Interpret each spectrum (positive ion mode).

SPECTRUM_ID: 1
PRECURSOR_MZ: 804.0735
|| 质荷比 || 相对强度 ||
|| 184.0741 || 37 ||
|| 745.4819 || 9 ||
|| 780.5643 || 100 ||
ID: Unknown. RT 0.9 min.

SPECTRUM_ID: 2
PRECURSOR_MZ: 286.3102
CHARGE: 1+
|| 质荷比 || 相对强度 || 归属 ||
|| 57.0683 || 4 ||  ||
|| 62.0586 || 4 ||  ||
|| 200.2013 || 9 || C12H26NO+ loss of C6H14 ||
|| 212.2373 || 14 || C14H30N+ loss of C4H10O ||
|| 230.2483 || 100 || C14H32NO+ loss of C4H8 ||
|| 262.2463 || 4 ||  ||
|| 286.3116 || 44 || precursor ||
ID: Likely formula C18H39NO ([M+H]+, ion C18H40NO+). RT 0.9 min.

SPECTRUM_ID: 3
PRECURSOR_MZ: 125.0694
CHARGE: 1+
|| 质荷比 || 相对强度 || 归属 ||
|| 53.0383 || 8 || C4H5+ loss of C2H4N2O ||
|| 56.0485 || 7 || C3H6N+ loss of C3H3NO ||
|| 78.0340 || 24 || C5H4N+ loss of CH5NO ||
|| 79.0364 || 5 ||  ||
|| 80.0496 || 100 || C5H6N+ loss of CH3NO ||
|| 81.0440 || 43 || C4H5N2+ loss of C2H4O ||
|| 82.0544 || 8 ||  ||
|| 93.0094 || 6 ||  ||
|| 95.0592 || 13 || C5H7N2+ loss of CH2O ||
|| 96.0682 || 66 ||  ||
|| 97.0758 || 15 || C5H9N2+ loss of CO ||
|| 123.0570 || 24 ||  ||
|| 125.0710 || 8 || precursor ||
ID: Likely formula C6H8N2O ([M+H]+, ion C6H9N2O+). RT 1.0 min.
Structure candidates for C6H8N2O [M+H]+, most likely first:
2,4-diaminophenol, Nc1ccc(O)c(N)c1 (0.06)
2-amino-6-methylpyridin-3-ol, Cc1ccc(O)c(N)n1 (0.04)
2-amino-4-methyl-1H-pyrrole-3-carbaldehyde, Cc1c[nH]c(N)c1C=O (0.03)
none of these (0.87)

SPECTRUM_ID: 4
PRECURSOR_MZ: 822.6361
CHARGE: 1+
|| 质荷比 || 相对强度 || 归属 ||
|| 184.0723 || 24 || C5H15NO4P+ ||
|| 185.0748 || 2 ||  ||
|| 549.4880 || 1 || C35H65O4+ ||
|| 551.5044 || 1 || C35H67O4+ ||
|| 551.5209 || 1 || C39H67O+ ||
|| 763.4581 || 1 ||  ||
|| 763.4821 || 2 ||  ||
|| 763.4939 || 1 ||  ||
|| 804.5588 || 3 ||  ||
|| 822.6335 || 100 || precursor ||
ID: [M+H]+ of PC O-40:5, C48H88NO7P (rule-based lipid annotation). Sum composition; the individual chains are not resolved. RT 1.0 min.

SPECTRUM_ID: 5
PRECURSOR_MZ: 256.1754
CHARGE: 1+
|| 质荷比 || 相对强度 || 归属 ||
|| 45.0333 || 66 || C2H5O+ ||
|| 89.0589 || 100 || C4H9O2+ ||
|| 112.0505 || 8 ||  ||
|| 133.0843 || 12 || C6H13O3+ ||
ID: Likely formula C10H22O6 ([M+NH4]+, ion C10H26NO6+). RT 1.0 min.
Structure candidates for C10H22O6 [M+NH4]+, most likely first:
pentaethylene glycol, OCCOCCOCCOCCOCCO (0.16)
none of these (0.84)

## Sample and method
Preparation in this study: UPLC-QTOF-MS of vinegar, positive mode.
Study design: Metabolites in vinegar were profiled by UPLC-QTOF-MS.
Run details: run type: pooled QC; method: positive mode UPLC-QTOF
Project: Analysis of metabolites in vinegar using UPLC-Qtof-MS
